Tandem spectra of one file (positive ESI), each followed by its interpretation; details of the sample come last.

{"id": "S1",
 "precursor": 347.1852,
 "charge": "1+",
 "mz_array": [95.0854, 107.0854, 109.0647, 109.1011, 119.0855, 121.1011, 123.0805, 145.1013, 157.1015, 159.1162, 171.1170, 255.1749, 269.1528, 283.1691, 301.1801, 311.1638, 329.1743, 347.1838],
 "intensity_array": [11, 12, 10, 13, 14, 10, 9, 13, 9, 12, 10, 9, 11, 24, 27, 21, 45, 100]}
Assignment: Ion formula C20H27O5+; adduct and structure open. RT = 456 s.
Peak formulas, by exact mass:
  347.1838 precursor
  329.1743 C20H25O4+ (H2O lost)
  311.1638 C20H23O3+ (2 H2O lost)
  301.1801 C19H25O3+ (CH2O2 lost)
  283.1691 C19H23O2+ (CH2O2 + H2O lost)
  269.1528 C18H21O2+ (C2H6O3 lost)
  255.1749 C18H23O+ (C2H4O4 lost)
  171.1170 C13H15+ (C7H12O5 lost)
  159.1162 C12H15+ (C8H12O5 lost)
  157.1015 C12H13+ (C8H14O5 lost)
  145.1013 C11H13+
  123.0805 C8H11O+
  121.1011 C9H13+
  119.0855 C9H11+
  109.1011 C8H13+
  109.0647 C7H9O+
  107.0854 C8H11+
  95.0854 C7H11+

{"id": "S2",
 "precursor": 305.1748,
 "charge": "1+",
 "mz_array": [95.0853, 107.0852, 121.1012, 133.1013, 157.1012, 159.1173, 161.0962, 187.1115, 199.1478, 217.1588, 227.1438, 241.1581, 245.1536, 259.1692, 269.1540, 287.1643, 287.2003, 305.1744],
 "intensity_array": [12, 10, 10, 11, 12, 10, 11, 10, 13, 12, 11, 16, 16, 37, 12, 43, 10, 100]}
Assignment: Ion formula C18H25O4+; adduct and structure open. RT = 449 s.
Peak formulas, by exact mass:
  305.1744 precursor
  287.1643 C18H23O3+ (H2O lost)
  269.1540 C18H21O2+ (2 H2O lost)
  259.1692 C17H23O2+ (CH2O2 lost)
  245.1536 C16H21O2+ (C2H4O2 lost)
  241.1581 C17H21O+ (CH2O2 + H2O lost)
  227.1438 C16H19O+ (C2H6O3 lost)
  217.1588 C15H21O+ (C3H4O3 lost)
  199.1478 C15H19+ (C3H6O4 lost)
  187.1115 C13H15O+ (C5H10O3 lost)
  161.0962 C11H13O+ (C7H12O3 lost)
  159.1173 C12H15+ (C6H10O4 lost)
  157.1012 C12H13+ (C6H12O4 lost)
  133.1013 C10H13+ (C8H12O4 lost)
  121.1012 C9H13+ (C9H12O4 lost)
  107.0852 C8H11+ (C10H14O4 lost)
  95.0853 C7H11+

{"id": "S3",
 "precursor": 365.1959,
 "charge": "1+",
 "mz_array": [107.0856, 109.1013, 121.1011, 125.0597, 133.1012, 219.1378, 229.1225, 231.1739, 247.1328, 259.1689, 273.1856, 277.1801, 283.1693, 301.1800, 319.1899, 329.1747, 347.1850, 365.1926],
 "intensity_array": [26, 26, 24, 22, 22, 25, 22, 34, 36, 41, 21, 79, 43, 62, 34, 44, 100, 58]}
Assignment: Unassigned. RT = 458 s

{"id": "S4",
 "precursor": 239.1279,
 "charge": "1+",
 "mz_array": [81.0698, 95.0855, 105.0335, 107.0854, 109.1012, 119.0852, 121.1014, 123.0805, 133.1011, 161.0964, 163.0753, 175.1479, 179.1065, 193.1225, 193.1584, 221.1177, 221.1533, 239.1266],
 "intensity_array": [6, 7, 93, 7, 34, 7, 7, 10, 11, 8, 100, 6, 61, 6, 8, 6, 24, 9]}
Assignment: Likely formula C13H18O4 ([M+H]+, ion C13H19O4+). RT = 447 s.
Peak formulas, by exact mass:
  239.1266 precursor
  221.1177 C13H17O3+ (H2O lost)
  193.1225 C12H17O2+ (CH2O2 lost)
  179.1065 C11H15O2+ (C2H4O2 lost)
  163.0753 C10H11O2+ (C3H8O2 lost)
  161.0964 C11H13O+ (C2H6O3 lost)
  133.1011 C10H13+ (C3H6O4 lost)
  123.0805 C8H11O+ (C5H8O3 lost)
  121.1014 C9H13+ (C4H6O4 lost)
  119.0852 C9H11+ (C4H8O4 lost)
  109.1012 C8H13+ (C5H6O4 lost)
  107.0854 C8H11+ (C5H8O4 lost)
  105.0335 C7H5O+ (C6H14O3 lost)
  95.0855 C7H11+ (C6H8O4 lost)
  81.0698 C6H9+ (C7H10O4 lost)

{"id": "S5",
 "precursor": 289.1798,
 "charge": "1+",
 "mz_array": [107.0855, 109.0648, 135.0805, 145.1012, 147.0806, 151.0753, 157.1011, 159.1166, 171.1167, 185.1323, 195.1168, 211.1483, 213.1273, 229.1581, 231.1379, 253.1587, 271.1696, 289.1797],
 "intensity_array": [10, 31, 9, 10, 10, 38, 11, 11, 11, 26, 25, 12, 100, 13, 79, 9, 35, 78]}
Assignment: Ion formula C18H25O3+; adduct and structure open. RT = 455 s.
Peak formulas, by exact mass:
  289.1797 precursor
  271.1696 C18H23O2+ (H2O lost)
  253.1587 C18H21O+ (2 H2O lost)
  231.1379 C15H19O2+ (C3H6O lost)
  229.1581 C16H21O+ (C2H4O2 lost)
  213.1273 C15H17O+ (C3H8O2 lost)
  211.1483 C16H19+ (C2H6O3 lost)
  195.1168 C15H15+ (C3H10O3 lost)
  185.1323 C14H17+ (C4H8O3 lost)
  171.1167 C13H15+ (C5H10O3 lost)
  159.1166 C12H15+ (C6H10O3 lost)
  157.1011 C12H13+ (C6H12O3 lost)
  151.0753 C9H11O2+ (C9H14O lost)
  147.0806 C10H11O+ (C8H14O2 lost)
  145.1012 C11H13+ (C7H12O3 lost)
  135.0805 C9H11O+ (C9H14O2 lost)
  109.0648 C7H9O+ (C11H16O2 lost)
  107.0855 C8H11+ (C10H14O3 lost)

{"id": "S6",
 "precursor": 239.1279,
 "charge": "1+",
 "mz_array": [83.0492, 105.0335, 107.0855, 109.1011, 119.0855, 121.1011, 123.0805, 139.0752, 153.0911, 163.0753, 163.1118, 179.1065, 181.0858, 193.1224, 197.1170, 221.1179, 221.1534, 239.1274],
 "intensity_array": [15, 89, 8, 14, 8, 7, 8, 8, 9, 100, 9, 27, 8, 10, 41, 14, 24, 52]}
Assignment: Likely formula C13H18O4 ([M+H]+, ion C13H19O4+). Likely class: Benzene and substituted derivatives. RT = 453 s.
Peak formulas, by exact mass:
  239.1274 precursor
  221.1179 C13H17O3+ (H2O lost)
  197.1170 C11H17O3+ (C2H2O lost)
  193.1224 C12H17O2+ (CH2O2 lost)
  181.0858 C10H13O3+ (C3H6O lost)
  179.1065 C11H15O2+ (C2H4O2 lost)
  163.1118 C11H15O+ (C2H4O3 lost)
  163.0753 C10H11O2+ (C3H8O2 lost)
  153.0911 C9H13O2+ (C4H6O2 lost)
  139.0752 C8H11O2+ (C5H8O2 lost)
  123.0805 C8H11O+ (C5H8O3 lost)
  121.1011 C9H13+ (C4H6O4 lost)
  119.0855 C9H11+ (C4H8O4 lost)
  109.1011 C8H13+ (C5H6O4 lost)
  107.0855 C8H11+ (C5H8O4 lost)
  105.0335 C7H5O+ (C6H14O3 lost)
  83.0492 C5H7O+ (C8H12O3 lost)

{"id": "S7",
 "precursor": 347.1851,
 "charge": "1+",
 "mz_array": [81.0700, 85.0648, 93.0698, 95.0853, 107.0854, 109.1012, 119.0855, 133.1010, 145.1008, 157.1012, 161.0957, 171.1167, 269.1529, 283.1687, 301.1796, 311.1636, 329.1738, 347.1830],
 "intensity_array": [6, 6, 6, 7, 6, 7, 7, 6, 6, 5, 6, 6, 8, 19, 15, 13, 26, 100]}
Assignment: Ion formula C20H27O5+; adduct and structure open. RT = 450 s.
Peak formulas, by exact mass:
  347.1830 precursor
  329.1738 C20H25O4+ (H2O lost)
  311.1636 C20H23O3+ (2 H2O lost)
  301.1796 C19H25O3+ (CH2O2 lost)
  283.1687 C19H23O2+ (CH2O2 + H2O lost)
  269.1529 C18H21O2+ (C2H6O3 lost)
  171.1167 C13H15+ (C7H12O5 lost)
  161.0957 C11H13O+ (C9H14O4 lost)
  157.1012 C12H13+ (C8H14O5 lost)
  145.1008 C11H13+
  133.1010 C10H13+
  119.0855 C9H11+
  109.1012 C8H13+
  107.0854 C8H11+
  95.0853 C7H11+
  93.0698 C7H9+
  85.0648 C5H9O+
  81.0700 C6H9+

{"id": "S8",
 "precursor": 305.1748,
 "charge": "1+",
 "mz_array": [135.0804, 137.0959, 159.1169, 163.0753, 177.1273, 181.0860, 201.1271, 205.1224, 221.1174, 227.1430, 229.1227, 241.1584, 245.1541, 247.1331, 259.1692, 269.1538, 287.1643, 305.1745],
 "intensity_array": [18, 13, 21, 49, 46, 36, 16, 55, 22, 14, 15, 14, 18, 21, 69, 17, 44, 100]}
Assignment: Ion formula C18H25O4+; adduct and structure open. RT = 454 s.
Peak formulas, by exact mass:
  305.1745 precursor
  287.1643 C18H23O3+ (H2O lost)
  269.1538 C18H21O2+ (2 H2O lost)
  259.1692 C17H23O2+ (CH2O2 lost)
  247.1331 C15H19O3+ (C3H6O lost)
  245.1541 C16H21O2+ (C2H4O2 lost)
  241.1584 C17H21O+ (CH2O2 + H2O lost)
  229.1227 C15H17O2+ (C3H8O2 lost)
  227.1430 C16H19O+ (C2H6O3 lost)
  221.1174 C13H17O3+ (C5H8O lost)
  205.1224 C13H17O2+ (C5H8O2 lost)
  201.1271 C14H17O+ (C4H8O3 lost)
  181.0860 C10H13O3+ (C8H12O lost)
  177.1273 C12H17O+ (C6H8O3 lost)
  163.0753 C10H11O2+ (C8H14O2 lost)
  159.1169 C12H15+ (C6H10O4 lost)
  137.0959 C9H13O+ (C9H12O3 lost)
  135.0804 C9H11O+ (C9H14O3 lost)

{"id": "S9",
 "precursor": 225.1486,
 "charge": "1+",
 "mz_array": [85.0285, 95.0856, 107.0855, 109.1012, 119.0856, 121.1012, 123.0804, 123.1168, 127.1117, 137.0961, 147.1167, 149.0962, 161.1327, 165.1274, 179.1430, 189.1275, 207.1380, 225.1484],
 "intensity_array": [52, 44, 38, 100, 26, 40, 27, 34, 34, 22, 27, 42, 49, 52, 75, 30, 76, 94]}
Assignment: Likely formula C13H20O3 ([M+H]+, ion C13H21O3+). RT = 466 s.
Peak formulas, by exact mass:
  225.1484 precursor
  207.1380 C13H19O2+ (H2O lost)
  189.1275 C13H17O+ (2 H2O lost)
  179.1430 C12H19O+ (CH2O2 lost)
  165.1274 C11H17O+ (C2H4O2 lost)
  161.1327 C12H17+ (CH2O2 + H2O lost)
  149.0962 C10H13O+ (C3H8O2 lost)
  147.1167 C11H15+ (C2H6O3 lost)
  137.0961 C9H13O+ (C4H8O2 lost)
  127.1117 C8H15O+ (C5H6O2 lost)
  123.1168 C9H15+ (C4H6O3 lost)
  123.0804 C8H11O+ (C5H10O2 lost)
  121.1012 C9H13+ (C4H8O3 lost)
  119.0856 C9H11+ (C4H10O3 lost)
  109.1012 C8H13+ (C5H8O3 lost)
  107.0855 C8H11+ (C5H10O3 lost)
  95.0856 C7H11+ (C6H10O3 lost)
  85.0285 C4H5O2+ (C9H16O lost)

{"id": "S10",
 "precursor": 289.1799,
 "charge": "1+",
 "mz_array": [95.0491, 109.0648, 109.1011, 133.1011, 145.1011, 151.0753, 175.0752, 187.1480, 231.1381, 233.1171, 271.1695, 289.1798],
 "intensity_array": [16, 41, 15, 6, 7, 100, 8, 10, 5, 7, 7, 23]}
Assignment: Ion formula C18H25O3+; adduct and structure open. RT = 472 s.
Peak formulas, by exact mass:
  289.1798 precursor
  271.1695 C18H23O2+ (H2O lost)
  233.1171 C14H17O3+ (C4H8 lost)
  231.1381 C15H19O2+ (C3H6O lost)
  187.1480 C14H19+ (C4H6O3 lost)
  175.0752 C11H11O2+ (C7H14O lost)
  151.0753 C9H11O2+ (C9H14O lost)
  145.1011 C11H13+ (C7H12O3 lost)
  133.1011 C10H13+ (C8H12O3 lost)
  109.1011 C8H13+ (C10H12O3 lost)
  109.0648 C7H9O+ (C11H16O2 lost)
  95.0491 C6H7O+ (C12H18O2 lost)

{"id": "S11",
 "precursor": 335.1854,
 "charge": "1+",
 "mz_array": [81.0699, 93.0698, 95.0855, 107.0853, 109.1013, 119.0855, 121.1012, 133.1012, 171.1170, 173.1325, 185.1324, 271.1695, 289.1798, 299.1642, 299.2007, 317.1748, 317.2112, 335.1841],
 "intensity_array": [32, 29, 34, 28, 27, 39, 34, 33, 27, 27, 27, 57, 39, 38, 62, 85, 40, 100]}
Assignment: Ion formula C19H27O5+; adduct and structure open. RT = 452 s.
Peak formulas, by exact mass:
  335.1841 precursor
  317.1748 C19H25O4+ (H2O lost)
  299.1642 C19H23O3+ (2 H2O lost)
  289.1798 C18H25O3+ (CH2O2 lost)
  271.1695 C18H23O2+ (CH2O2 + H2O lost)
  185.1324 C14H17+ (C5H10O5 lost)
  173.1325 C13H17+ (C6H10O5 lost)
  171.1170 C13H15+ (C6H12O5 lost)
  133.1012 C10H13+
  121.1012 C9H13+
  119.0855 C9H11+
  109.1013 C8H13+
  107.0853 C8H11+
  95.0855 C7H11+
  93.0698 C7H9+
  81.0699 C6H9+

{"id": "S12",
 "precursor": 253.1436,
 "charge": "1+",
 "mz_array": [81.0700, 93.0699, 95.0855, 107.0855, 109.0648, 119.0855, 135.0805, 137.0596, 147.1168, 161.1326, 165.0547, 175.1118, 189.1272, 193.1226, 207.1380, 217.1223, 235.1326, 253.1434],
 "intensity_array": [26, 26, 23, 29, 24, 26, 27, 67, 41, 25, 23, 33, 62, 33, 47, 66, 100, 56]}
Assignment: Likely formula C14H20O4 ([M+H]+, ion C14H21O4+). RT = 453 s.
Peak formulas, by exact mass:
  253.1434 precursor
  235.1326 C14H19O3+ (H2O lost)
  217.1223 C14H17O2+ (2 H2O lost)
  207.1380 C13H19O2+ (CH2O2 lost)
  193.1226 C12H17O2+ (C2H4O2 lost)
  189.1272 C13H17O+ (CH2O2 + H2O lost)
  175.1118 C12H15O+ (C2H6O3 lost)
  165.0547 C9H9O3+ (C5H12O lost)
  161.1326 C12H17+ (C2H4O4 lost)
  147.1168 C11H15+ (C3H6O4 lost)
  137.0596 C8H9O2+ (C6H12O2 lost)
  135.0805 C9H11O+ (C5H10O3 lost)
  119.0855 C9H11+ (C5H10O4 lost)
  109.0648 C7H9O+ (C7H12O3 lost)
  107.0855 C8H11+ (C6H10O4 lost)
  95.0855 C7H11+ (C7H10O4 lost)
  93.0699 C7H9+ (C7H12O4 lost)
  81.0700 C6H9+ (C8H12O4 lost)

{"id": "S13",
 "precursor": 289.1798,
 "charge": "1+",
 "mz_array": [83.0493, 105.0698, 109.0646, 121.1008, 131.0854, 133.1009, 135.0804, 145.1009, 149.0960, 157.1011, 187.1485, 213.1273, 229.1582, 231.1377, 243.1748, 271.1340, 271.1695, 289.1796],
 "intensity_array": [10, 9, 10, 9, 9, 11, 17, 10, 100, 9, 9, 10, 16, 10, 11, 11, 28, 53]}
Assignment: Ion formula C18H25O3+; adduct and structure open. RT = 447 s.
Peak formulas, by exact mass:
  289.1796 precursor
  271.1695 C18H23O2+ (H2O lost)
  243.1748 C17H23O+ (CH2O2 lost)
  231.1377 C15H19O2+ (C3H6O lost)
  229.1582 C16H21O+ (C2H4O2 lost)
  213.1273 C15H17O+ (C3H8O2 lost)
  187.1485 C14H19+ (C4H6O3 lost)
  157.1011 C12H13+ (C6H12O3 lost)
  149.0960 C10H13O+ (C8H12O2 lost)
  145.1009 C11H13+ (C7H12O3 lost)
  135.0804 C9H11O+ (C9H14O2 lost)
  133.1009 C10H13+ (C8H12O3 lost)
  131.0854 C10H11+ (C8H14O3 lost)
  121.1008 C9H13+ (C9H12O3 lost)
  109.0646 C7H9O+ (C11H16O2 lost)
  105.0698 C8H9+ (C10H16O3 lost)
  83.0493 C5H7O+

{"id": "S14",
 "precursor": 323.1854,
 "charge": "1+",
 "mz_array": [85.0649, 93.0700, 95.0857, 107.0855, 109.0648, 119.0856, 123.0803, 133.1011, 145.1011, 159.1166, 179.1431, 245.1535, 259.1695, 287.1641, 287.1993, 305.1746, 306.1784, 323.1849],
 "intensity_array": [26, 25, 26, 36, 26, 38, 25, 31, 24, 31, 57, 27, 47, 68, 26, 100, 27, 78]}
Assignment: Likely formula C18H26O5 ([M+H]+, ion C18H27O5+). RT = 454 s.
Peak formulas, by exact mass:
  323.1849 precursor
  305.1746 C18H25O4+ (H2O lost)
  287.1641 C18H23O3+ (2 H2O lost)
  259.1695 C17H23O2+ (CH2O2 + H2O lost)
  245.1535 C16H21O2+ (C2H6O3 lost)
  179.1431 C12H19O+ (C6H8O4 lost)
  159.1166 C12H15+ (C6H12O5 lost)
  145.1011 C11H13+ (C7H14O5 lost)
  133.1011 C10H13+ (C8H14O5 lost)
  123.0803 C8H11O+
  119.0856 C9H11+
  109.0648 C7H9O+
  107.0855 C8H11+
  95.0857 C7H11+
  93.0700 C7H9+
  85.0649 C5H9O+

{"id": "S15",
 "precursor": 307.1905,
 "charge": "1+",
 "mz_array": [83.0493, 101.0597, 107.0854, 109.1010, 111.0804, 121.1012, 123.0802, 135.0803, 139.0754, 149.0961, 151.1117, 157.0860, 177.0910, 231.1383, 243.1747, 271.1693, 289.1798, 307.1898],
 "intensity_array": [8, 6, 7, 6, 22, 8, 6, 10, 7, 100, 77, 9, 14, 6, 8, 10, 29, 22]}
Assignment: Ion formula C18H27O4+; adduct and structure open. RT = 448 s.
Peak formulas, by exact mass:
  307.1898 precursor
  289.1798 C18H25O3+ (H2O lost)
  271.1693 C18H23O2+ (2 H2O lost)
  243.1747 C17H23O+ (CH2O2 + H2O lost)
  231.1383 C15H19O2+ (C3H8O2 lost)
  177.0910 C11H13O2+ (C7H14O2 lost)
  157.0860 C8H13O3+ (C10H14O lost)
  151.1117 C10H15O+ (C8H12O3 lost)
  149.0961 C10H13O+ (C8H14O3 lost)
  139.0754 C8H11O2+ (C10H16O2 lost)
  135.0803 C9H11O+ (C9H16O3 lost)
  123.0802 C8H11O+ (C10H16O3 lost)
  121.1012 C9H13+ (C9H14O4 lost)
  111.0804 C7H11O+ (C11H16O3 lost)
  109.1010 C8H13+ (C10H14O4 lost)
  107.0854 C8H11+
  101.0597 C5H9O2+
  83.0493 C5H7O+

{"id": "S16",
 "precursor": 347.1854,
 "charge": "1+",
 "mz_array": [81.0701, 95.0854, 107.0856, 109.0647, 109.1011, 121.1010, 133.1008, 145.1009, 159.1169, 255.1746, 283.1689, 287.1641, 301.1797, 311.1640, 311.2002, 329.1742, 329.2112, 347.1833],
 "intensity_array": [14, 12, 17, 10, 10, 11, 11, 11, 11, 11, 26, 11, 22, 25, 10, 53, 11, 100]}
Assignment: Formula only (level 4): ion C20H27O5+; adduct uncertain. RT = 464 s.
Peak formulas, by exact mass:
  347.1833 precursor
  329.1742 C20H25O4+ (H2O lost)
  311.1640 C20H23O3+ (2 H2O lost)
  301.1797 C19H25O3+ (CH2O2 lost)
  287.1641 C18H23O3+ (C2H4O2 lost)
  283.1689 C19H23O2+ (CH2O2 + H2O lost)
  255.1746 C18H23O+ (C2H4O4 lost)
  159.1169 C12H15+ (C8H12O5 lost)
  145.1009 C11H13+
  133.1008 C10H13+
  121.1010 C9H13+
  109.1011 C8H13+
  109.0647 C7H9O+
  107.0856 C8H11+
  95.0854 C7H11+
  81.0701 C6H9+

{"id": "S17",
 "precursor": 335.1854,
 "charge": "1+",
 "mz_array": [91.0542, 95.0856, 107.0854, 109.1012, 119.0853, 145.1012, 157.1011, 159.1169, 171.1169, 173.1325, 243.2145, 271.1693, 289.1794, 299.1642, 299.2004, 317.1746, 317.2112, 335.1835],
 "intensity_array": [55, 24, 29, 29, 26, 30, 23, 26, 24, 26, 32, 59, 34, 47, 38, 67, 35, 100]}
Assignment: Ion formula C19H27O5+; adduct and structure open. RT = 459 s.
Peak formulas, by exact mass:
  335.1835 precursor
  317.1746 C19H25O4+ (H2O lost)
  299.1642 C19H23O3+ (2 H2O lost)
  289.1794 C18H25O3+ (CH2O2 lost)
  271.1693 C18H23O2+ (CH2O2 + H2O lost)
  173.1325 C13H17+ (C6H10O5 lost)
  171.1169 C13H15+ (C6H12O5 lost)
  159.1169 C12H15+ (C7H12O5 lost)
  157.1011 C12H13+ (C7H14O5 lost)
  145.1012 C11H13+ (C8H14O5 lost)
  119.0853 C9H11+
  109.1012 C8H13+
  107.0854 C8H11+
  95.0856 C7H11+
  91.0542 C7H7+

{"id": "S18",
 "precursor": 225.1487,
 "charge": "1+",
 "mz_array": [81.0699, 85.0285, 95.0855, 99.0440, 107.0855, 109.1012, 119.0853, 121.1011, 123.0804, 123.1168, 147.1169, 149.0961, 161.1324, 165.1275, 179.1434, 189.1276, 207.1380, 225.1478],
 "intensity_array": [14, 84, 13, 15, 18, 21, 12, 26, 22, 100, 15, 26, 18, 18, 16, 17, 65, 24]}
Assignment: Ion formula C13H21O3+; adduct and structure open. RT = 450 s.
Peak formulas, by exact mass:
  225.1478 precursor
  207.1380 C13H19O2+ (H2O lost)
  189.1276 C13H17O+ (2 H2O lost)
  179.1434 C12H19O+ (CH2O2 lost)
  165.1275 C11H17O+ (C2H4O2 lost)
  161.1324 C12H17+ (CH2O2 + H2O lost)
  149.0961 C10H13O+ (C3H8O2 lost)
  147.1169 C11H15+ (C2H6O3 lost)
  123.1168 C9H15+ (C4H6O3 lost)
  123.0804 C8H11O+ (C5H10O2 lost)
  121.1011 C9H13+ (C4H8O3 lost)
  119.0853 C9H11+ (C4H10O3 lost)
  109.1012 C8H13+ (C5H8O3 lost)
  107.0855 C8H11+ (C5H10O3 lost)
  99.0440 C5H7O2+ (C8H14O lost)
  95.0855 C7H11+ (C6H10O3 lost)
  85.0285 C4H5O2+ (C9H16O lost)
  81.0699 C6H9+ (C7H12O3 lost)

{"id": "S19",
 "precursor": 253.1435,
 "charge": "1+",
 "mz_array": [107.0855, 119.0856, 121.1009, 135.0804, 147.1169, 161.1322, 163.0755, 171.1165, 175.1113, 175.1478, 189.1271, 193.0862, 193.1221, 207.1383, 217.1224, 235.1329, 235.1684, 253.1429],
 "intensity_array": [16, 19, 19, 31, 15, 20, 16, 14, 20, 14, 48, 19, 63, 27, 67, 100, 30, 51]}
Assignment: Likely formula C14H20O4 ([M+H]+, ion C14H21O4+). RT = 466 s.
Peak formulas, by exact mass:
  253.1429 precursor
  235.1329 C14H19O3+ (H2O lost)
  217.1224 C14H17O2+ (2 H2O lost)
  207.1383 C13H19O2+ (CH2O2 lost)
  193.1221 C12H17O2+ (C2H4O2 lost)
  193.0862 C11H13O3+ (C3H8O lost)
  189.1271 C13H17O+ (CH2O2 + H2O lost)
  175.1478 C13H19+ (CH2O4 lost)
  175.1113 C12H15O+ (C2H6O3 lost)
  171.1165 C13H15+ (CH6O4 lost)
  163.0755 C10H11O2+ (C4H10O2 lost)
  161.1322 C12H17+ (C2H4O4 lost)
  147.1169 C11H15+ (C3H6O4 lost)
  135.0804 C9H11O+ (C5H10O3 lost)
  121.1009 C9H13+ (C5H8O4 lost)
  119.0856 C9H11+ (C5H10O4 lost)
  107.0855 C8H11+ (C6H10O4 lost)

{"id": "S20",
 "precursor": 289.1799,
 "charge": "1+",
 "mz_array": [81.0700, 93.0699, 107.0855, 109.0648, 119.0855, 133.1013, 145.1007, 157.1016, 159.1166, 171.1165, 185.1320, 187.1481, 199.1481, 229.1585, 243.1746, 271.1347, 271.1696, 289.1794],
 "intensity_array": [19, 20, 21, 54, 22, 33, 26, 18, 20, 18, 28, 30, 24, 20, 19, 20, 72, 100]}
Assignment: Ion formula C18H25O3+; adduct and structure open. RT = 465 s.
Peak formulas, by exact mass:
  289.1794 precursor
  271.1696 C18H23O2+ (H2O lost)
  243.1746 C17H23O+ (CH2O2 lost)
  229.1585 C16H21O+ (C2H4O2 lost)
  199.1481 C15H19+ (C3H6O3 lost)
  187.1481 C14H19+ (C4H6O3 lost)
  185.1320 C14H17+ (C4H8O3 lost)
  171.1165 C13H15+ (C5H10O3 lost)
  159.1166 C12H15+ (C6H10O3 lost)
  157.1016 C12H13+ (C6H12O3 lost)
  145.1007 C11H13+ (C7H12O3 lost)
  133.1013 C10H13+ (C8H12O3 lost)
  119.0855 C9H11+ (C9H14O3 lost)
  109.0648 C7H9O+ (C11H16O2 lost)
  107.0855 C8H11+ (C10H14O3 lost)
  93.0699 C7H9+ (C11H16O3 lost)
  81.0700 C6H9+
Ranked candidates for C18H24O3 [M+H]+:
  CC(=O)C=CC=C(C)C=CC1=C(C)C(=O)C(O)CC1(C)C: 4%
  CC12CC3CC1CC1(C=CC(=O)C(C)(CCC(=O)O)C31)C2: 4%
  CC12CCC3C4CCC(=O)C=C4CCC3C1CCC(=O)O2: 3%
  none of these: 89%

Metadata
Source given for the study: environmental samples
MS platform: Q Exactive
Study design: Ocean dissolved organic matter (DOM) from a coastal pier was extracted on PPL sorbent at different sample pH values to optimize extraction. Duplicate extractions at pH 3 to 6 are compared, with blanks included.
Preparation in this study: PPL solid-phase extraction of seawater DOM acidified to different pH; non-targeted LC-MS/MS on Q Exactive.
Setting: coastal pier, seawater
Material: seawater dissolved organic matter
Treatment: sample pH 4 before extraction
Extract: PPL solid-phase extraction at pH 4
Study: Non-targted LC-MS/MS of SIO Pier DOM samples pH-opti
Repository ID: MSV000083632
